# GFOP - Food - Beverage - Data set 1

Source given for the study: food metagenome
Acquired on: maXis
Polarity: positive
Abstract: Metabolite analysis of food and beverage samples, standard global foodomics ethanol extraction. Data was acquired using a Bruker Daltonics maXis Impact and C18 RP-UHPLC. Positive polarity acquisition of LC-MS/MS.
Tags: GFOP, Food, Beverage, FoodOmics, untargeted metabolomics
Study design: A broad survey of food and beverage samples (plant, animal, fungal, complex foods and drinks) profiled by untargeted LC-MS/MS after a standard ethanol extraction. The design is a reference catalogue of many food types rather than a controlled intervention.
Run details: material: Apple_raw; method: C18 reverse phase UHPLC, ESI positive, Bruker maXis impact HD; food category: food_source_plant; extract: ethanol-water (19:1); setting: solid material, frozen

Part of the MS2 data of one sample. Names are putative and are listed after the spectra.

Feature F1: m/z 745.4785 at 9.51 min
trace [0-10%] | 121.1000, 135.1173, 150.0000, 195.0040, 263.2435, 313.2734, 485.2647, 599.4940, 617.4581, 621.4744, 637.4847 [C41H65O5+ loss of H6NaO3P], 742.4435, 743.4633
minor [10-30%] | 167.0090 [C2H9NaO5P+], 465.2395, 467.2537 [C23H41NaO6P+], 597.4886 [C39H65O4+ loss of C2H6NaO4P], 598.4840
major [30-70%] | 620.4714
dominant [70-100%] | 148.9975 [C2H7NaO4P+], 619.4688, 745.4776 [C41H71NaO8P+ (precursor)]
Feature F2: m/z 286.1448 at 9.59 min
trace [0-10%] | 112.0754 [C6H10NO+ loss of C11H10O2], 136.0446, 138.0881, 144.0509, 151.0986
minor [10-30%] | 115.0529, 159.0427, 173.0604 [C11H9O2+ loss of C6H11NO], 202.0569, 286.1447 [C17H20NO3+ (precursor)]
major [30-70%] | 135.0446 [C8H7O2+ loss of C9H13NO], 143.0495 [C10H7O+ loss of C7H13NO2], 171.0457
dominant [70-100%] | 201.0551 [C12H9O3+ loss of C5H11N]
Feature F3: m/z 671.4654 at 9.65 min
trace [0-10%] | 95.0862 [C7H11+], 107.0862, 121.1017 [C9H13+], 123.1168, 131.0837, 135.1150, 147.1187, 149.1341, 155.0104 [C3H8O5P+], 239.2382 [C16H31O+], 243.2098, 262.2235, 317.2459, 318.2502, 335.2571, 393.2437, 545.4554 [C35H61O4+ loss of C2H7O4P], 575.4948
minor [10-30%] | 261.2205, 313.2765
major [30-70%] | 574.4928
dominant [70-100%] | 573.4886 [C37H65O4+ loss of H3PO4]
Feature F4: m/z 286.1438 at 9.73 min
trace [0-10%] | 138.0907, 144.0533, 151.0988, 172.0512, 202.0576, 238.8839
minor [10-30%] | 115.0539 [C9H7+ loss of C8H13NO3], 143.0492 [C10H7O+ loss of C7H13NO2], 159.0446 [C10H7O2+ loss of C7H13NO], 171.0420, 173.0608 [C11H9O2+ loss of C6H11NO], 286.1440 [C17H20NO3+ (precursor)]
major [30-70%] | 135.0439 [C8H7O2+ loss of C9H13NO]
dominant [70-100%] | 201.0551 [C12H9O3+ loss of C5H11N]
Feature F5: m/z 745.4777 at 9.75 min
trace [0-10%] | 121.1009 [C9H13+], 135.1166, 150.0022, 167.0089 [C2H9NaO5P+], 465.2412 [C25H38O6P+], 466.2436, 467.2544 [C23H41NaO6P+], 599.4929, 617.4576, 621.4786, 637.4819, 638.4882, 743.4609
minor [10-30%] | 598.4913
major [30-70%] | 597.4874, 620.4742
dominant [70-100%] | 148.9976 [C2H7NaO4P+], 619.4712, 745.4779 [C41H71NaO8P+ (precursor)]
Feature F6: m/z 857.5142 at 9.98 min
trace [0-10%] | 265.0105, 284.0211, 285.0244, 301.0314, 577.5117, 597.4850, 598.4883, 599.5052, 615.4982
minor [10-30%] | 575.5034, 576.5082
major [30-70%] | 857.5130 [C43H79NaO13P+ (precursor)]
dominant [70-100%] | 283.0198 [C6H13NaO9P+]
Feature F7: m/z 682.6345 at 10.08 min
trace [0-10%] | 119.0858 [C9H11+], 121.1024, 250.2514, 281.2700, 299.2769, 316.2828, 384.3835 [C24H50NO2+], 583.4739, 629.6034, 647.6199
minor [10-30%] | 245.2260 [C18H29+], 263.2400, 263.2570, 628.6010, 646.6132 [C42H80NO3+ loss of 2 H2O], 666.6335, 682.6326 [C42H84NO5+ (precursor)]
major [30-70%] | 262.2541 [C18H32N+], 280.2637 [C18H34NO+], 298.2745 [C18H36NO2+], 665.6282
dominant [70-100%] | 664.6256 [C42H82NO4+ loss of H2O]
Feature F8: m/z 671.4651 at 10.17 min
trace [0-10%] | 97.0987, 109.1011 [C8H13+], 117.0710, 123.1171, 135.1181, 155.0112 [C3H8O5P+], 159.1191, 163.1454, 173.1326, 233.2307, 239.2392, 243.2139, 262.2220, 314.2779, 335.2530, 336.2614, 545.4592, 575.5012
minor [10-30%] | 261.2207 [C18H29O+], 313.2738 [C19H37O3+]
major [30-70%] | 574.4915
dominant [70-100%] | 573.4879 [C37H65O4+ loss of H3PO4]
Feature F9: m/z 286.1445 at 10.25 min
trace [0-10%] | 115.9651, 136.0477, 138.0906 [C8H12NO+ loss of C9H8O2], 151.0987, 159.0440 [C10H7O2+ loss of C7H13NO], 161.0604, 173.0598 [C11H9O2+ loss of C6H11NO], 210.8821, 228.8947, 230.8869, 233.9038, 235.8913, 238.8759, 246.9062, 256.8919
minor [10-30%] | 115.0537 [C9H7+ loss of C8H13NO3], 143.0475, 171.0446 [C11H7O2+ loss of C6H13NO], 202.0578, 286.1446 [C17H20NO3+ (precursor)]
major [30-70%] | 135.0450 [C8H7O2+ loss of C9H13NO]
dominant [70-100%] | 201.0550 [C12H9O3+ loss of C5H11N]
Feature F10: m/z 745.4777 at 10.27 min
trace [0-10%] | 95.0858, 107.0854, 121.1010, 135.1166, 149.1352, 263.2366, 465.2377 [C23H39NaO6P+], 466.2455, 483.2440, 599.4956, 617.4518, 621.4781, 637.4803 [C39H66NaO5+ loss of C2H5O3P], 743.4609
minor [10-30%] | 167.0089 [C2H9NaO5P+], 467.2556 [C25H40O6P+], 598.4903
major [30-70%] | 597.4877, 620.4732
dominant [70-100%] | 148.9972 [C2H7NaO4P+], 619.4694, 745.4783 [C41H71NaO8P+ (precursor)]
Feature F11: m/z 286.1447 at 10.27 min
trace [0-10%] | 69.0710, 116.0547, 133.9731, 138.0918, 144.0559, 151.0997, 159.0473, 172.0486, 173.0607 [C11H9O2+ loss of C6H11NO], 202.0576, 210.8831, 228.8950, 230.8897, 233.9010, 238.8832, 251.9109
minor [10-30%] | 115.0551 [C9H7+ loss of C8H13NO3], 143.0491 [C10H7O+ loss of C7H13NO2], 171.0458, 286.1469 [C17H20NO3+ (precursor)]
major [30-70%] | 135.0436 [C8H7O2+ loss of C9H13NO]
dominant [70-100%] | 201.0548 [C12H9O3+ loss of C5H11N]
Feature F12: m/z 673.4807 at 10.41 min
trace [0-10%] | 81.0703 [C6H9+], 83.0851 [C6H11+], 95.0867, 109.1014 [C8H13+], 120.9676, 135.1144, 137.1334 [C10H17+], 149.1327 [C11H17+], 263.2397, 314.2784, 317.2516, 337.2730 [C21H37O3+], 550.4938, 577.5153
minor [10-30%] | 155.0103 [C3H8O5P+], 239.2392, 261.2225 [C18H29O+], 313.2755, 574.4911
major [30-70%] | 573.4871 [C37H65O4+ loss of H5O4P], 576.5072
dominant [70-100%] | 575.5035 [C37H67O4+ loss of H3PO4]
Feature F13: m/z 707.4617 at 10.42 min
trace [0-10%] | 95.0863 [C7H11+], 123.1133, 203.0523, 205.0617, 337.2820, 466.2420, 467.2525 [C23H41NaO6P+], 549.4840, 560.4825, 561.4789, 583.4742, 586.4906, 610.4910
minor [10-30%] | 365.1094, 465.2319, 578.5239, 582.4561, 585.4951
major [30-70%] | 559.4686 [C34H64NaO4+ loss of C4H5O4P], 581.4566
dominant [70-100%] | 148.9974 [C2H7NaO4P+], 707.4657 [C38H69NaO8P+ (precursor)]
Feature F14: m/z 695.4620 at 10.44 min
trace [0-10%] | 107.0857 [C8H11+], 123.1194
minor [10-30%] | 135.1141, 261.2220 [C18H29O+], 572.4749, 574.4938, 577.5134, 596.4741, 600.5107, 602.5174, 693.4483
major [30-70%] | 120.9662, 571.4711 [C35H64NaO4+ loss of C2H5O4P], 573.4881, 576.5076, 595.4695, 598.4918, 599.5012 [C37H68NaO4+ loss of HO4P], 601.5175, 695.4609 [C37H69NaO8P+ (precursor)]
dominant [70-100%] | 575.5035 [C35H68NaO4+ loss of C2HO4P], 597.4847 [C37H66NaO4+ loss of H3PO4]
Feature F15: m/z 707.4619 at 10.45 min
trace [0-10%] | 81.0717, 109.1012 [C8H13+], 149.1337, 167.0067, 203.0561, 225.2190, 337.2750 [C21H37O3+], 549.4810, 561.4800, 583.4540, 599.4691 [C38H63O5+ loss of H6NaO3P], 609.4737
minor [10-30%] | 365.1061, 465.2399, 559.4750, 560.4785, 578.5232, 585.4886
major [30-70%] | 582.4590
dominant [70-100%] | 148.9981 [C2H7NaO4P+], 581.4549, 707.4631 [C38H69NaO8P+ (precursor)]
Feature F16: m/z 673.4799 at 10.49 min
trace [0-10%] | 81.0705, 85.1012, 95.0846, 109.1008 [C8H13+], 121.1012 [C9H13+], 123.1150, 135.1164 [C10H15+], 137.1309, 155.0107 [C3H8O5P+], 239.2376 [C16H31O+], 261.2199, 263.2372 [C18H31O+], 314.2812, 337.2771, 393.2365, 550.4968, 574.4957, 577.5081
minor [10-30%] | 313.2772, 573.4865
major [30-70%] | 576.5089
dominant [70-100%] | 575.5054 [C37H67O4+ loss of H3PO4]
Feature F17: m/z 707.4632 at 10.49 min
trace [0-10%] | 121.1027, 149.1317, 149.9978, 167.0098, 203.0499, 261.2228, 365.1072, 429.2405 [C22H38O6P+], 447.2486, 561.4871, 578.5210, 583.4656, 586.4996, 599.4590 [C36H65NaO3P+ loss of C2H4O5]
minor [10-30%] | 465.2367 [C23H39NaO6P+], 560.4744, 582.4601, 585.4878 [C36H66NaO4+ loss of C2H3O4P]
major [30-70%] | 559.4710
dominant [70-100%] | 148.9973 [C2H7NaO4P+], 581.4530, 707.4614 [C38H69NaO8P+ (precursor)]
Feature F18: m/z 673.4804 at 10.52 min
trace [0-10%] | 81.0707, 95.0862 [C7H11+], 109.1008 [C8H13+], 123.1163 [C9H15+], 137.1332, 155.0095, 239.2376 [C16H31O+], 240.2378, 245.2295, 261.2214 [C18H29O+], 282.2762, 317.2455, 337.2729, 393.2396, 547.4750, 574.4932, 577.5110
minor [10-30%] | 263.2384, 313.2736 [C19H37O3+], 573.4880 [C37H65O4+ loss of H5O4P]
major [30-70%] | 576.5057
dominant [70-100%] | 575.5031 [C37H67O4+ loss of H3PO4]
Feature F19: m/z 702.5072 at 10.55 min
trace [0-10%] | 95.0852 [C7H11+], 109.1013 [C8H13+], 135.1181, 183.0441 [C12H7O2+], 225.2188, 263.2352, 337.2782, 561.4747, 573.4860, 578.5244
minor [10-30%] | 155.0107 [C3H8O5P+], 265.2545, 365.1041, 575.5037 [C37H67O4+ loss of CH6NO4P], 577.5206 [C37H69O4+ loss of CH4NO4P], 603.5258
major [30-70%] | 148.9981, 560.4734, 581.4558 [C31H66O7P+ loss of C7H7NO], 602.5211
dominant [70-100%] | 559.4726 [C36H63O4+ loss of C2H10NO4P], 601.5206
Feature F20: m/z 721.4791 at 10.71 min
trace [0-10%] | 135.1163 [C10H15+], 167.0064, 183.0432, 261.2226 [C18H29O+], 263.2383, 335.2568 [C19H36NaO3+], 337.2761, 441.2382 [C21H39NaO6P+], 467.2555 [C25H40O6P+], 575.4969, 599.5015 [C37H68NaO4+ loss of C2H3O4P], 623.5024 [C39H68NaO4+ loss of H3PO4], 624.5063, 719.4627
minor [10-30%] | 574.4934, 598.4919
major [30-70%] | 573.4888 [C37H65O4+ loss of C2H6NaO4P], 596.4736, 597.4860 [C37H66NaO4+ loss of C2H5O4P]
dominant [70-100%] | 148.9974 [C2H7NaO4P+], 595.4706, 721.4766 [C39H71NaO8P+ (precursor)]

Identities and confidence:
F1 (745.4785): Likely formula C41H71O8P ([M+Na]+, ion C41H71NaO8P+).
Candidates for C41H71O8P [M+Na]+, with the chance of each: 0.30 CCC=CCC=CCC=CCCCCCCCC(=O)OC(COC(=O)CCCCCCCC=CCC=CCCCCC)COP(=O)(O)OCC | 0.70 something else
F2 (286.1448): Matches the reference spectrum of Piperine. Formula C17H19NO3, ion [M+H]+, structure O=C(C=CC=Cc1ccc2c(c1)OCO2)N1CCCCC1.
F3 (671.4654): Likely formula C37H67O8P ([M+H]+, ion C37H68O8P+).
F4 (286.1438): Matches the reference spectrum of Piperine. Formula C17H19NO3, ion [M+H]+, structure O=C(C=CC=Cc1ccc2c(c1)OCO2)N1CCCCC1.
F5 (745.4777): Likely formula C41H71O8P ([M+Na]+, ion C41H71NaO8P+).
Candidates for C41H71O8P [M+Na]+, with the chance of each: 0.30 CCC=CCC=CCC=CCCCCCCCC(=O)OC(COC(=O)CCCCCCCC=CCC=CCCCCC)COP(=O)(O)OCC | 0.70 something else
F6 (857.5142): Likely formula C43H79O13P ([M+Na]+, ion C43H79NaO13P+). Likely class: Glycerophospholipids.
F7 (682.6345): Likely formula C42H83NO5 ([M+H]+, ion C42H84NO5+).
F8 (671.4651): Likely formula C37H67O8P ([M+H]+, ion C37H68O8P+).
F9 (286.1445): The ion is C17H20NO3+.
F10 (745.4777): Likely formula C41H71O8P ([M+Na]+, ion C41H71NaO8P+). Likely class: Glycerophospholipids.
Candidates for C41H71O8P [M+Na]+, with the chance of each: 0.30 CCC=CCC=CCC=CCCCCCCCC(=O)OC(COC(=O)CCCCCCCC=CCC=CCCCCC)COP(=O)(O)OCC | 0.70 something else
F11 (286.1447): Piperine, C17H19NO3, [M+H]+, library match (level 2). SMILES O=C(C=CC=Cc1ccc2c(c1)OCO2)N1CCCCC1. (Alkaloids and derivatives)
F12 (673.4807): Likely formula C37H69O8P ([M+H]+, ion C37H70O8P+). Likely class: Glycerophospholipids.
F13 (707.4617): Likely formula C38H69O8P ([M+Na]+, ion C38H69NaO8P+). Likely class: Glycerophospholipids.
Candidates for C38H69O8P [M+Na]+, with the chance of each: 0.30 CCC=CCC=CCC=CCCCCCCCC(=O)OC(COC(=O)CCCCCCCCCCCCCC)COP(=O)(O)OCC | 0.03 CCC=CCC=CCC=CCCCCCCCC(=O)OCC(COP(=O)(O)OCC)OC(=O)CCCCCCCCCCCCCC (in silico) | 0.67 something else
F14 (695.4620): Likely formula C37H69O8P ([M+Na]+, ion C37H69NaO8P+). Likely class: Glycerophospholipids.
F15 (707.4619): Likely formula C38H69O8P ([M+Na]+, ion C38H69NaO8P+). Likely class: Glycerophospholipids.
Candidates for C38H69O8P [M+Na]+, with the chance of each: 0.30 CCC=CCC=CCC=CCCCCCCCC(=O)OC(COC(=O)CCCCCCCCCCCCCC)COP(=O)(O)OCC | 0.03 CCC=CCC=CCC=CCCCCCCCC(=O)OCC(COP(=O)(O)OCC)OC(=O)CCCCCCCCCCCCCC (in silico) | 0.67 something else
F16 (673.4799): Likely formula C37H69O8P ([M+H]+, ion C37H70O8P+). Likely class: Glycerophospholipids.
F17 (707.4632): Likely formula C38H69O8P ([M+Na]+, ion C38H69NaO8P+). Likely class: Glycerophospholipids.
Candidates for C38H69O8P [M+Na]+, with the chance of each: 0.30 CCC=CCC=CCC=CCCCCCCCC(=O)OC(COC(=O)CCCCCCCCCCCCCC)COP(=O)(O)OCC | 0.03 CCC=CCC=CCC=CCCCCCCCC(=O)OCC(COP(=O)(O)OCC)OC(=O)CCCCCCCCCCCCCC (in silico) | 0.67 something else
F18 (673.4804): Likely formula C37H69O8P ([M+H]+, ion C37H70O8P+). Likely class: Glycerophospholipids.
F19 (702.5072): The ion is C38H73NO8P+. Likely class: Glycerophospholipids. Another ion of the same compound would help confirm this.
F20 (721.4791): Likely formula C39H71O8P ([M+Na]+, ion C39H71NaO8P+). Likely class: Glycerophospholipids.
Candidates for C39H71O8P [M+Na]+, with the chance of each: 0.30 CCC=CCC=CCC=CCCCCCCCC(=O)OC(COC(=O)CCCCCCCCCCCCCCC)COP(=O)(O)OCC | 0.06 CCC=CCC=CCC=CCCCCCCCC(=O)OCC(COP(=O)(O)OCC)OC(=O)CCCCCCCCCCCCCCC (in silico) | 0.05 CCCCC=CCCCCCCCC(=O)OCC(COP(=O)(O)OCC)OC(=O)CCCCCCCCCC=CCC=CCCCCC | 0.59 something else
